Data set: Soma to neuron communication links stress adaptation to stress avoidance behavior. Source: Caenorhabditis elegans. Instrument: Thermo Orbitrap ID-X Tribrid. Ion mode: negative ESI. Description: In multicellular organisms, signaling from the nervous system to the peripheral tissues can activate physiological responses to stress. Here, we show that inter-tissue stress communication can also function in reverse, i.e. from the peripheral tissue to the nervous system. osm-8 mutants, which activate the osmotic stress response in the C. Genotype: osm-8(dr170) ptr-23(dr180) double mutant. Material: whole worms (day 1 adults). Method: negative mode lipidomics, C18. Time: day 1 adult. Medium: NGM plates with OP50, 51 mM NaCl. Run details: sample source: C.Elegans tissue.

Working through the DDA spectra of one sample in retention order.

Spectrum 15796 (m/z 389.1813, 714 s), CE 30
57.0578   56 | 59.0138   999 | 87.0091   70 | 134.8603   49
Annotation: Composition C18H29O9-; not identified further. Confidence 0.96.
Fragment ions: 87.0091: C3H3O3-; 59.0138: C2H3O2-

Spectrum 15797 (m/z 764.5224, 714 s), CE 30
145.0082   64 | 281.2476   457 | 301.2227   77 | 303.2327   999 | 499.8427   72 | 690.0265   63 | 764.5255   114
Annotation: C43H75NO8P-; most likely C43H76NO8P as [M-H]-. No structure assigned. Likely class: Glycerophospholipids. Confidence 0.96.
Fragment ions: 764.5255: C43H75NO8P- precursor; 303.2327: C20H31O2-; 281.2476: C18H33O2-

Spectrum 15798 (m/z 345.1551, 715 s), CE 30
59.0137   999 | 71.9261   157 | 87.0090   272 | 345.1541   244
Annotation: Composition C16H25O8-; not identified further. Confidence 0.92.
Fragment ions: 345.1541: C16H25O8- precursor; 87.0090: C3H3O3-; 59.0137: C2H3O2-

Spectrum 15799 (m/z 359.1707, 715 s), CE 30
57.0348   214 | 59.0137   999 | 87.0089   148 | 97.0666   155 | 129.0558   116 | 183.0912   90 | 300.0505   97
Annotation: Composition C17H27O8-; not identified further. Confidence 0.99.
Fragment ions: 129.0558: C6H9O3-; 97.0666: C6H9O-; 87.0089: C3H3O3-; 59.0137: C2H3O2-; 57.0348: C3H5O-

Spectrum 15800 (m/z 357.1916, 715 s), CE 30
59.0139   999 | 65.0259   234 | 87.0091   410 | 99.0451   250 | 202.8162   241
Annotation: Composition C18H29O7-; not identified further. Confidence 0.93.
Fragment ions: 99.0451: C5H7O2-; 87.0091: C3H3O3-; 59.0139: C2H3O2-

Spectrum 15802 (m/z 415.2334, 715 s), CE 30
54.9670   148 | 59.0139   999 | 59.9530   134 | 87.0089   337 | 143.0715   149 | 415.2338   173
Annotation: Composition C21H35O8-; not identified further. Confidence 0.93.
Fragment ions: 415.2338: C21H35O8- precursor; 143.0715: C7H11O3-; 87.0089: C3H3O3-; 59.0139: C2H3O2-

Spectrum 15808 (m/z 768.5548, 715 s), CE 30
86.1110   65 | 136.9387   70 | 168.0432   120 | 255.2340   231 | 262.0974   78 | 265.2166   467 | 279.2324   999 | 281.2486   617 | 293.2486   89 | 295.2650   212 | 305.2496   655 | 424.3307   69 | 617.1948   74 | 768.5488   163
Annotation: [M-H]- of PE 38:3, C43H80NO8P. Confidence 0.93.
Fragment ions: 768.5488: C43H79NO8P- precursor; 295.2650: C19H35O2-; 293.2486: C19H33O2-; 281.2486: C18H33O2-; 279.2324: C18H31O2-; 265.2166: C17H29O2-; 168.0432: C4H11NO4P-

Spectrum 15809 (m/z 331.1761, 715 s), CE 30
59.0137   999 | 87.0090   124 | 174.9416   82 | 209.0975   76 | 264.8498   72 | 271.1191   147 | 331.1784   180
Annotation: Composition C16H27O7-; not identified further. Confidence 0.98.
Fragment ions: 331.1784: C16H27O7- precursor; 271.1191: C13H19O6-; 87.0090: C3H3O3-; 59.0137: C2H3O2-

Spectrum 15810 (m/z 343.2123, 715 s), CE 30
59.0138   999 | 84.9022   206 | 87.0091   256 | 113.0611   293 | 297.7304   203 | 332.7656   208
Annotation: Composition C18H31O6-; not identified further. Confidence 0.99.
Fragment ions: 113.0611: C6H9O2-; 87.0091: C3H3O3-; 59.0138: C2H3O2-

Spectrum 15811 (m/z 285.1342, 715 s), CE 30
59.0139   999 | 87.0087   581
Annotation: Composition C14H21O6-; not identified further. Confidence 0.98.
Fragment ions: 87.0087: C3H3O3-; 59.0139: C2H3O2-

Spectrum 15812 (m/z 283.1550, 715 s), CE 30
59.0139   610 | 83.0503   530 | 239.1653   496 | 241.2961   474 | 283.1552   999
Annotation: Composition C15H23O5-; not identified further. Confidence 0.93.
Fragment ions: 283.1552: C15H23O5- precursor; 239.1653: C14H23O3-; 83.0503: C5H7O-; 59.0139: C2H3O2-

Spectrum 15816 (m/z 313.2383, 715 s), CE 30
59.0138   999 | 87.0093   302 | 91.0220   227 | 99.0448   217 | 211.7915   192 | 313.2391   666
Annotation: Composition C18H33O4-; not identified further. Confidence 0.94.
Fragment ions: 313.2391: C18H33O4- precursor; 99.0448: C5H7O2-; 87.0093: C3H3O3-; 59.0138: C2H3O2-

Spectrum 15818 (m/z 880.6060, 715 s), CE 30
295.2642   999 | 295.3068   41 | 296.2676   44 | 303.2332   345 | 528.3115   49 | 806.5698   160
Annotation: [M+CH3COO]- of PC 19:1_20:4, C47H84NO8P (rule-based lipid annotation).
Fragment ions: 806.5698: C46H81NO8P-; 303.2332: C20H31O2-; 295.2642: C19H35O2-

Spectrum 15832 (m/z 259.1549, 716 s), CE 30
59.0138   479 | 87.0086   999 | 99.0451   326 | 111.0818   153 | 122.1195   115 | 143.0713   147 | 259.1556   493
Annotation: Composition C13H23O5-; not identified further. Confidence 1.00.
Fragment ions: 259.1556: C13H23O5- precursor; 143.0713: C7H11O3-; 111.0818: C7H11O-; 99.0451: C5H7O2-; 87.0086: C3H3O3-; 59.0138: C2H3O2-

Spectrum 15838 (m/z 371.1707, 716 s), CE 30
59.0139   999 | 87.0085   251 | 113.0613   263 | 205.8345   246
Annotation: Composition C18H27O8-; not identified further. Confidence 0.92.
Fragment ions: 113.0613: C6H9O2-; 87.0085: C3H3O3-; 59.0139: C2H3O2-

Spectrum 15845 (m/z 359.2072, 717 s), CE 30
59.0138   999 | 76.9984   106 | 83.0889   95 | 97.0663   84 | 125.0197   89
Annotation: Composition C18H31O7-; not identified further. Confidence 0.91.
Fragment ions: 97.0663: C6H9O-; 59.0138: C2H3O2-

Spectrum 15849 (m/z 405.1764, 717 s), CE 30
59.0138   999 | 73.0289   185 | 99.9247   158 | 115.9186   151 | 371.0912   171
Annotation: Composition C18H29O10-; not identified further. Confidence 0.94.
Fragment ions: 73.0289: C3H5O2-; 59.0138: C2H3O2-

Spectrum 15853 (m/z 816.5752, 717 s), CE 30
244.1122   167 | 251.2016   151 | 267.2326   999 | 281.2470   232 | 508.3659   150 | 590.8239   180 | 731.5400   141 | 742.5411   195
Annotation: Level 3: PC 17:1_17:1 | C42H80NO8P | [M+CH3COO]-. Chain lengths come from the fragments; sn-positions and double-bond positions are open.
Fragment ions: 742.5411: C41H77NO8P-; 267.2326: C17H31O2-; 251.2016: C16H27O2-; 244.1122: C18H14N-
